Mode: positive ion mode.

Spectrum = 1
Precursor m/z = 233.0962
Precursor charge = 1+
233.0962=100 precursor,
130.0688=28 C6H12NS+,
216.0693=17 C9H14NO3S+,
130.0847=10,
112.0396=4 C5H6NO2+,
114.0444=3,
131.0646=3 C5H11N2S+,
192.9810=2,
217.0822=2,
216.1290=2,
163.9722=2,
208.9775=2,
162.0182=2,
113.0398=2 C9H5+,
228.1780=2,
102.0586=1,
154.9375=1,
190.9710=1
Result: The ion is C9H17N2O3S+. RT 106 s.

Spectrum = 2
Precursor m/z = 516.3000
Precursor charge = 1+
480.2775=100 C26H42NO5S+,
481.2819=26,
462.2696=20 C26H40NO4S+,
126.0219=16 C2H8NO3S+,
337.2563=11 C21H37OS+,
463.2744=9,
498.2830=8,
480.2231=7,
208.0683=5,
355.2638=4 C24H35O2+
Result: Level 3: C26H45NO7S | [M+H]+ | taurohyocholic acid or isomer | C1CC2(C)C(CC1O)C(O)C(O)C1C3CCC(C(C)CCC(=O)NCCS(=O)(=O)O)C3(C)CCC12. RT 216 s.

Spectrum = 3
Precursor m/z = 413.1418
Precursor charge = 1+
281.0998=100 C10H13N6O4+,
136.0621=53 C5H6N5+,
162.0399=44 C5H8NO5+,
282.0993=10,
413.1424=10 precursor,
120.0652=7 C4H10NO3+,
119.0365=6,
137.0649=6
Result: Level 3: C15H20N6O8 | [M+H]+ | N6-Threonylcarbamoyladenosine or isomer | CC(O)C(NC(=O)Nc1ncnc2c1ncn2C1OC(CO)C(O)C1O)C(=O)O. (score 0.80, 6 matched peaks). RT 109 s.

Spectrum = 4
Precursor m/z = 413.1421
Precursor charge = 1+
281.1004=100 C10H13N6O4+,
136.0620=69 C5H6N5+,
162.0419=42 C6H4N5O+,
282.1038=8,
281.0685=8 C14H9N4O3+,
137.0624=7,
413.1393=6 precursor
Result: [M+H]+ of C15H20N6O8: N6-Threonylcarbamoyladenosine, CC(O)C(NC(=O)Nc1ncnc2c1ncn2C1OC(CO)C(O)C1O)C(=O)O, or an isomer much like it. Likely class: Purine nucleosides. RT 108 s.
Ranked candidates for C15H20N6O8 [M+H]+: N6-Threonylcarbamoyladenosine, CC(O)C(NC(=O)Nc1ncnc2c1ncn2C1OC(CO)C(O)C1O)C(=O)O 36% | something else 64%

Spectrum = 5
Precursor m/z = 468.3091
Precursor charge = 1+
468.3087=100 precursor,
184.0741=52 C5H15NO4P+,
104.1072=17 C5H14NO+,
124.9991=4 C2H6O4P+,
450.2982=4 C22H45NO6P+,
285.2429=3 C17H33O3+,
185.0779=2
Result: LPC 14:0, C22H46NO7P, [M+H]+; lysophosphatidylcholine by its class-specific fragments. RT 381 s.

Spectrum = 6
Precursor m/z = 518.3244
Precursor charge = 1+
518.3268=100 precursor,
184.0739=68 C5H15NO4P+,
104.1072=19 C5H14NO+,
516.3073=11,
457.2338=10,
125.0001=9 C2H6O4P+,
500.3107=6,
258.1076=4
Result: Level 3: LPC 18:3 | C26H48NO7P | [M+H]+. Double-bond position and branching are not determined. RT 394 s.

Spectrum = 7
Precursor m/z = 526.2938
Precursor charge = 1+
385.2747=100 C25H37O3+,
526.2919=25 precursor,
386.2759=22,
338.2815=12,
523.3447=8,
133.1008=7 C10H13+,
523.2877=7,
184.0750=6,
81.0696=5 C6H9+,
481.2332=5
Result: The ion is C27H45NO7P+. Likely class: Glycerophospholipids. RT 409 s.

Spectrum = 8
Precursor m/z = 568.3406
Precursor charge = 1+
568.3396=100 precursor,
184.0739=78 C5H15NO4P+,
104.1068=27 C5H14NO+,
566.3227=10,
124.9993=7 C2H6O4P+,
507.2479=6,
550.3306=4 C30H49NO6P+,
185.0754=4
Result: Fragments are those of a lysophosphatidylcholine. Mass fits LPC 22:6, C30H50NO7P, as [M+H]+. The chain is known only by its carbons and double bonds. RT 420 s.

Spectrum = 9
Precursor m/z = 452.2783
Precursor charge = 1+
311.2582=100 C19H35O3+,
452.2777=17 precursor,
312.2605=15
Result: Level 3: LPE 16:1 | C21H42NO7P | [M+H]+. The chain is known only by its carbons and double bonds. RT 385 s.

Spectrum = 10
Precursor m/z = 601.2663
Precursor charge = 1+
299.1392=100 C17H19N2O3+,
300.1437=27,
303.1355=18 C16H19N2O4+,
601.2661=9 precursor,
271.1458=9 C16H19N2O2+,
285.1219=7,
225.1034=6 C14H13N2O+,
301.1533=6
Result: The ion is C33H37N4O7+. Likely class: Tetrapyrroles and derivatives. RT 310 s.

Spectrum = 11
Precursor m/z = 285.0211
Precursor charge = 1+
285.0213=100 precursor,
156.0115=96 C6H6NO2S+ (*S(=O)(=O)c1ccc(N)cc1),
92.0497=13 C6H6N+ (*c1ccc(N)cc1),
108.0443=11 C6H6NO+,
157.0153=8
Result: Best structure, with high confidence: Sulfachloropyridazine, Nc1ccc(S(=O)(=O)Nc2ccc(Cl)nn2)cc1 (C10H9ClN4O2S, [M+H]+). Likely class: Benzene and substituted derivatives. RT 153 s.
Ranked candidates for C10H9ClN4O2S [M+H]+: Sulfachloropyridazine, Nc1ccc(S(=O)(=O)Nc2ccc(Cl)nn2)cc1 91% | Sulfaclozine, Nc1ccc(S(=O)(=O)Nc2cncc(Cl)n2)cc1 4% | something else 5%

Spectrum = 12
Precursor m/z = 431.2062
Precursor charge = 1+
133.0650=100 C9H9O+,
297.1342=39 C15H21O6+,
279.1226=22 C15H19O5+,
83.0478=10,
129.0528=6,
389.8843=6,
197.0828=5,
194.1174=5,
79.0542=5 C6H7+,
134.0522=5,
342.1274=5,
151.0709=4,
350.9313=4,
374.1817=4,
421.1565=4,
119.0851=4 C9H11+,
245.0893=4,
298.1352=4
Result: Ion C24H31O7+, likely [M+H]+ of C24H30O7; structure open. RT 358 s.

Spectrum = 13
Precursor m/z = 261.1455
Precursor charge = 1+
261.1432=100 precursor,
132.1026=47 C6H14NO2+,
86.0964=36 C5H12N+,
198.1131=27 C10H16NO3+,
84.0445=16 C4H6NO+,
130.0514=13,
244.1189=13 C11H18NO5+,
199.1199=5,
133.1030=4,
152.1087=3,
243.1325=3,
131.0426=3,
102.0551=3 C4H8NO2+,
145.0816=3,
184.0179=3,
213.9715=3,
185.0755=3,
132.9653=2
Result: [M+H]+ of C11H20N2O5. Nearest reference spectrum gamma-Glutamylleucine, C(=O)(O)C(N)CCC(=O)NC(CC(C)C)C(=O)O; the fit is partial, so an isomer is as likely. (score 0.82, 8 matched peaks). RT 99 s.

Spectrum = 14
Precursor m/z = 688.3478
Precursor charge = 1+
688.3376=100,
604.3069=55,
385.2704=54,
188.0902=41,
670.3344=35 C33H45FN7O7+,
122.0608=31,
686.3301=26,
587.2894=23 C30H40FN4O7+,
170.0843=21 C6H9FN5+,
123.1169=19 C9H15+,
670.2729=18,
671.3270=16,
147.0819=15 C7H12FO2+,
586.2985=14,
338.3114=14,
140.0721=13 C4H11FNO3+,
386.2773=13,
614.1819=13
Result: Formula only (level 4): C33H46FN7O8, [M+H]+. RT 406 s.

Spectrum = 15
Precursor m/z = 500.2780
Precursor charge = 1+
500.2774=100 precursor,
359.2560=37,
482.2678=17 C25H41NO6P+,
497.2478=11,
312.2512=8,
497.3301=8,
328.2639=7 C22H34NO+,
95.0851=7 C7H11+,
133.0980=6,
129.0506=6,
425.4331=6,
126.0076=6,
129.0695=6 C10H9+,
135.1225=5,
225.1273=5 C16H17O+,
128.0641=5,
252.0921=5 C13H17O3P+•,
439.2210=5
Result: Fragments are those of a lysophosphatidylethanolamine. Mass fits LPE 20:5, C25H42NO7P, as [M+H]+. RT 390 s.

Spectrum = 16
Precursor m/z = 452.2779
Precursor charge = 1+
452.2781=100 precursor,
311.2577=90 C19H35O3+,
434.2681=26 C21H41NO6P+,
312.2625=17,
391.2250=8 C19H36O6P+,
280.2632=6 C18H34NO+,
435.2675=5
Result: Level 3: LPE 16:1 | C21H42NO7P | [M+H]+. The chain is known only by its carbons and double bonds. RT 392 s.

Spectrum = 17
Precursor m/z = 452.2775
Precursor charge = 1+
311.2587=100 C19H35O3+,
312.2606=14,
452.2792=10 precursor
Result: Fragments are those of a lysophosphatidylethanolamine. Mass fits LPE 16:1, C21H42NO7P, as [M+H]+. RT 384 s.

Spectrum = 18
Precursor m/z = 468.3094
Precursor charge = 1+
184.0744=100 C5H15NO4P+,
468.3083=62 precursor,
185.0761=6,
125.0002=5 C2H6O4P+
Result: The ion is C22H47NO7P+. Likely class: Glycerophospholipids. RT 372 s.

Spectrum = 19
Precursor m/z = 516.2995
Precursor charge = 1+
480.2785=100 C26H42NO5S+,
126.0223=25 C2H8NO3S+,
462.2672=25 C26H40NO4S+,
481.2818=22,
337.2531=13 C24H33O+,
498.2914=11 C26H44NO6S+,
463.2688=7,
482.2814=6,
355.2659=6,
159.1177=4,
319.2432=4 C24H31+
Result: [M+H]+ of taurohyocholic acid (C26H45NO7S); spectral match. CC(CCC(=O)NCCS(=O)(=O)O)C1CCC2C3C(O)C(O)C4CC(O)CCC4(C)C3CCC12C. Compound class: Lipids and lipid-like molecules / Steroids and steroid derivatives. RT 218 s.

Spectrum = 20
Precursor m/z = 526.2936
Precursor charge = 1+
526.2943=100 precursor,
385.2760=36 C25H37O3+,
508.2849=20 C27H43NO6P+,
524.2766=17,
386.2798=10,
481.2338=9 C25H38O7P+,
354.2809=6 C24H36NO+,
509.2754=3,
482.2411=3,
79.0539=3 C6H7+,
173.0223=3 C3H10O6P+,
216.0648=3 C5H15NO6P+,
198.0508=3,
311.2420=2,
131.0838=2,
171.1206=2,
81.0701=2 C6H9+,
119.0869=2
Result: lysophosphatidylethanolamine; LPE 22:6; C27H44NO7P; [M+H]+. Double-bond position and branching are not determined. RT 414 s.

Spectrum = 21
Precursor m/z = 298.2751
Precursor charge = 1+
298.2758=100 precursor,
142.1591=28 C9H20N+,
280.2626=17,
172.1345=17 C9H18NO2+,
154.1256=8,
97.1019=5 C7H13+,
281.2610=5,
173.1353=4,
257.1574=3,
176.9455=3,
145.1035=3,
128.1515=3,
194.1022=3,
239.2350=2,
211.0486=2,
97.0642=2 C6H9O+,
287.0257=2,
95.0842=2
Result: The ion is C18H36NO2+. RT 305 s.

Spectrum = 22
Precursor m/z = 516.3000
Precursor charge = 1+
480.2781=100 C26H42NO5S+,
481.2797=24,
462.2676=22 C26H40NO4S+,
337.2548=12 C24H33O+,
126.0224=12 C2H8NO3S+,
498.2879=7 C26H44NO6S+,
482.2815=7,
463.2694=5,
355.2635=5 C24H35O2+,
319.2439=4 C24H31+
Result: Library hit: taurohyocholic acid; C26H45NO7S; [M+H]+; CC(CCC(=O)NCCS(=O)(=O)O)C1CCC2C3C(O)C(O)C4CC(O)CCC4(C)C3CCC12C. Class: Steroids and steroid derivatives. RT 217 s.

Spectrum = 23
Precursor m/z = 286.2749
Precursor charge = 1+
286.2747=100 precursor,
268.2640=67 C17H34NO+,
269.2665=11
Result: Ion C17H36NO2+, likely [M+H]+ of C17H35NO2; structure open. RT 360 s.

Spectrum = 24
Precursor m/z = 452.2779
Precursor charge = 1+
452.2774=100 precursor,
311.2592=98 C19H35O3+,
434.2665=25 C21H41NO6P+,
312.2631=14,
280.2627=14,
391.2296=8
Result: LPE 16:1, C21H42NO7P, [M+H]+; lysophosphatidylethanolamine by its class-specific fragments. RT 395 s.

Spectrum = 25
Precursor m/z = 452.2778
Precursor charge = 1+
452.2776=100 precursor,
311.2585=90 C19H35O3+,
434.2664=26 C21H41NO6P+,
312.2628=16,
280.2639=10 C18H34NO+,
435.2741=5,
216.0632=4 C5H15NO6P+,
391.2258=4 C19H36O6P+
Result: Fragments are those of a lysophosphatidylethanolamine. Mass fits LPE 16:1, C21H42NO7P, as [M+H]+. Double-bond position and branching are not determined. RT 394 s.

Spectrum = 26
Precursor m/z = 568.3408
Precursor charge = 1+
568.3404=100 precursor,
184.0737=95 C5H15NO4P+,
104.1075=34 C5H14NO+,
125.0006=10 C2H6O4P+,
566.3237=9,
507.2484=8,
550.3292=5 C30H49NO6P+,
185.0765=5
Result: Fragments are those of a lysophosphatidylcholine. Mass fits LPC 22:6, C30H50NO7P, as [M+H]+. The chain is known only by its carbons and double bonds. RT 418 s.

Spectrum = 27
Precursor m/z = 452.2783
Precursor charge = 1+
452.2776=100 precursor,
311.2589=78 C19H35O3+,
434.2680=26 C21H41NO6P+,
312.2635=15,
280.2657=8,
391.2263=7 C19H36O6P+,
435.2675=4,
216.0643=3 C5H15NO6P+
Result: Level 3: LPE 16:1 | C21H42NO7P | [M+H]+. The chain is known only by its carbons and double bonds. RT 393 s.

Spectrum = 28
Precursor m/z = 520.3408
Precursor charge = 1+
520.3408=100 precursor,
184.0740=41 C5H15NO4P+,
104.1068=14 C5H14NO+,
124.9998=4 C2H6O4P+,
502.3281=4 C26H49NO6P+,
185.0771=3
Result: Fragments are those of a lysophosphatidylcholine. Mass fits LPC 18:2, C26H50NO7P, as [M+H]+. RT 418 s.

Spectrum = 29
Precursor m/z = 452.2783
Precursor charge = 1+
311.2597=100 C19H35O3+,
312.2623=16,
452.2766=12 precursor
Result: lysophosphatidylethanolamine; LPE 16:1; C21H42NO7P; [M+H]+. The chain is known only by its carbons and double bonds. RT 384 s.

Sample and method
Species: Mus musculus
Mass spectrometer: maXis
Preparation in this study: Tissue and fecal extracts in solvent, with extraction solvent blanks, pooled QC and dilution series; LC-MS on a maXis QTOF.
This injection: material: fetal intestine; treatment: Streptococcus with saline
Data set: CalTech murine model autism study
